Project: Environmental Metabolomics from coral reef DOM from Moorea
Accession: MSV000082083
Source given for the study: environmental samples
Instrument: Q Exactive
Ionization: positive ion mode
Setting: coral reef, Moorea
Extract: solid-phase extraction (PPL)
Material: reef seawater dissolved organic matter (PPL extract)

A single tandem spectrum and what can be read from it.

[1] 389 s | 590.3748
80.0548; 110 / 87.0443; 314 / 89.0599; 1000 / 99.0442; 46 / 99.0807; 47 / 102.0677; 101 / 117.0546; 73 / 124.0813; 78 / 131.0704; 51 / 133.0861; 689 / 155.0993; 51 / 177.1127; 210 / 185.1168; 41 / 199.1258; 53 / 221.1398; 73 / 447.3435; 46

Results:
1 (590.3748): Level 3: related to the [M+NH4]+ ion of undecaethylene glycol, OCCOCCOCCOCCOCCOCCOCCOCCOCCOCCOCCO, with +C4H6O (+70.0419 Da). That gives C26H52O13 ([M+NH4]+). The scaffold is a hypothesis.
Peak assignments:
  87.0443: C4H7O2+
  89.0599: C4H9O2+
  131.0704: C6H11O3+
  133.0861: C6H13O3+
  177.1127: C8H17O4+
  221.1398: C10H21O5+
